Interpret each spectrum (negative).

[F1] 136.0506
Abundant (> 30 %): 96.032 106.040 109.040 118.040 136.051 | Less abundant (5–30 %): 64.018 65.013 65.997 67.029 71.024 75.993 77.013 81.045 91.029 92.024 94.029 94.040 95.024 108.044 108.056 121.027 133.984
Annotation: Tentative composition C6H6N3O-. Possibly formed in the source. Retention time: 1380 s. CE 35.
Fragment ions: 64.018 C4H2N- loss of C2H4N2O; 65.013 C3HN2- loss of C3H5NO; 65.997 C3NO- loss of C3H6N2; 67.029 C3H3N2- loss of C3H3NO; 71.024 C2H3N2O- loss of C4H3N; 77.013 C4HN2- loss of C2H5NO; 81.045 C4H5N2- loss of C2HNO; 91.029 C5H3N2- loss of CH3NO; 92.024 C4H2N3- loss of C2H4O; 94.029 C5H4NO- loss of CH2N2; 94.040 C4H4N3- loss of C2H2O; 95.024 C4H3N2O- loss of C2H3N; 106.040 C5H4N3- loss of CH2O; 108.056 C5H6N3- loss of CO; 109.040 C5H5N2O- loss of HCN; 118.040 C6H4N3- loss of H2O; 136.051 C6H6N3O- precursor

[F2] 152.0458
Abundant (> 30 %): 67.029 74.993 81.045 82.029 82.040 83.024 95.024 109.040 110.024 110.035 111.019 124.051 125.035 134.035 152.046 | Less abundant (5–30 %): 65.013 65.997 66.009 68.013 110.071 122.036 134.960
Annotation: Tentative composition C6H6N3O2-. Retention time: 1348 s. CE 35.
Fragment ions: 65.013 C3HN2- loss of C3H5NO2; 65.997 C3NO- loss of C3H6N2O; 67.029 C3H3N2- loss of C3H3NO2; 68.013 C3H2NO- loss of C3H4N2O; 81.045 C4H5N2- loss of C2HNO2; 82.029 C4H4NO- loss of C2H2N2O; 82.040 C3H4N3- loss of C3H2O2; 83.024 C3H3N2O- loss of C3H3NO; 95.024 C4H3N2O- loss of C2H3NO; 109.040 C5H5N2O- loss of HNCO; 110.024 C5H4NO2- loss of CH2N2; 110.035 C4H4N3O- loss of C2H2O; 111.019 C4H3N2O2- loss of C2H3N; 122.036 C5H4N3O- loss of CH2O; 124.051 C5H6N3O- loss of CO; 125.035 C5H5N2O2- loss of HCN; 134.035 C6H4N3O- loss of H2O; 152.046 C6H6N3O2- precursor

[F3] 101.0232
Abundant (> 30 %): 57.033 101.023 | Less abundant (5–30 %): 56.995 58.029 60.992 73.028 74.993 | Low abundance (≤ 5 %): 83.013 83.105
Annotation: Composition C4H5O3-; not identified further. Retention time: 1373 s. CE 35.
Fragment ions: 57.033 C3H5O- loss of CO2; 60.992 CHO3- loss of C3H4; 73.028 C3H5O2- loss of CO; 83.013 C4H3O2- loss of H2O; 101.023 C4H5O3- precursor

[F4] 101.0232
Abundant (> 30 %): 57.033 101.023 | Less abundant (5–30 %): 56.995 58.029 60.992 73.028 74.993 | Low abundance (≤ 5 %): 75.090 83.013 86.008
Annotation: Composition C4H5O3-; not identified further. Retention time: 1362 s. CE 35.
Fragment ions: 57.033 C3H5O- loss of CO2; 60.992 CHO3- loss of C3H4; 73.028 C3H5O2- loss of CO; 83.013 C4H3O2- loss of H2O; 101.023 C4H5O3- precursor

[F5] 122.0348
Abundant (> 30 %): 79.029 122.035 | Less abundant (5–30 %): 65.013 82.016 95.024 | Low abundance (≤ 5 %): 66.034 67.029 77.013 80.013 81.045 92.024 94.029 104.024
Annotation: The ion is best explained as C5H4N3O-. Retention time: 1376 s. CE 35.
Fragment ions: 65.013 C3HN2- loss of C2H3NO; 67.029 C3H3N2- loss of C2HNO; 77.013 C4HN2- loss of CH3NO; 79.029 C4H3N2- loss of HNCO; 80.013 C4H2NO- loss of CH2N2; 92.024 C4H2N3- loss of CH2O; 95.024 C4H3N2O- loss of HCN; 122.035 C5H4N3O- precursor

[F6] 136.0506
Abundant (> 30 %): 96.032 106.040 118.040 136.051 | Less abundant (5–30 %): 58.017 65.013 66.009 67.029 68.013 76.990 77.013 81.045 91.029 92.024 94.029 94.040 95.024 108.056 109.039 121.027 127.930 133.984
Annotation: Tentative composition C6H6N3O-. Possibly formed in the source. Retention time: 1358 s. CE 35.
Fragment ions: 65.013 C3HN2- loss of C3H5NO; 67.029 C3H3N2- loss of C3H3NO; 68.013 C3H2NO- loss of C3H4N2; 77.013 C4HN2- loss of C2H5NO; 81.045 C4H5N2- loss of C2HNO; 91.029 C5H3N2- loss of CH3NO; 92.024 C4H2N3- loss of C2H4O; 94.029 C5H4NO- loss of CH2N2; 94.040 C4H4N3- loss of C2H2O; 95.024 C4H3N2O- loss of C2H3N; 106.040 C5H4N3- loss of CH2O; 108.056 C5H6N3- loss of CO; 109.039 C5H5N2O- loss of HCN; 118.040 C6H4N3- loss of H2O; 136.051 C6H6N3O- precursor

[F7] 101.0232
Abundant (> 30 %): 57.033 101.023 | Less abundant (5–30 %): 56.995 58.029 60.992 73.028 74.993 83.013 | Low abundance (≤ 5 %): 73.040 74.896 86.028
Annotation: Composition C4H5O3-; not identified further. Retention time: 1385 s. CE 35.
Fragment ions: 57.033 C3H5O- loss of CO2; 60.992 CHO3- loss of C3H4; 73.028 C3H5O2- loss of CO; 83.013 C4H3O2- loss of H2O; 101.023 C4H5O3- precursor

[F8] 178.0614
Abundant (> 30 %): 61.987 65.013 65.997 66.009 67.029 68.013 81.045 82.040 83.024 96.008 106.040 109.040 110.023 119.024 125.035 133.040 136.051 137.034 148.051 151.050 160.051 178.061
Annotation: Tentative composition C8H8N3O2-. Retention time: 1357 s. CE 35.
Fragment ions: 65.013 C3HN2- loss of C5H7NO2; 65.997 C3NO- loss of C5H8N2O; 67.029 C3H3N2- loss of C5H5NO2; 68.013 C3H2NO- loss of C5H6N2O; 81.045 C4H5N2- loss of C4H3NO2; 82.040 C3H4N3- loss of C5H4O2; 83.024 C3H3N2O- loss of C5H5NO; 96.008 C4H2NO2- loss of C4H6N2; 106.040 C5H4N3- loss of C3H4O2; 109.040 C5H5N2O- loss of C3H3NO; 110.023 C5H4NO2- loss of C3H4N2; 125.035 C5H5N2O2- loss of C3H3N; 133.040 C7H5N2O- loss of CH3NO; 136.051 C6H6N3O- loss of C2H2O; 137.034 C6H5N2O2- loss of C2H3N; 148.051 C7H6N3O- loss of CH2O; 151.050 C7H7N2O2- loss of HCN; 160.051 C8H6N3O- loss of H2O; 178.061 C8H8N3O2- precursor

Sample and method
Mass spectrometer: Q Exactive
Preparation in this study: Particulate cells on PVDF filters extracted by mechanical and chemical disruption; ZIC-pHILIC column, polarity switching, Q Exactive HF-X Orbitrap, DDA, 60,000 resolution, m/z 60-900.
Run type: standard
Method: HILIC negative mode DDA
Material: standard mix of compounds in water
Run details: sample source: Standards; chromatography: HILIC; SeQuant ZIC- pHILIC (150 x 2.1mm,5um)
Dataset: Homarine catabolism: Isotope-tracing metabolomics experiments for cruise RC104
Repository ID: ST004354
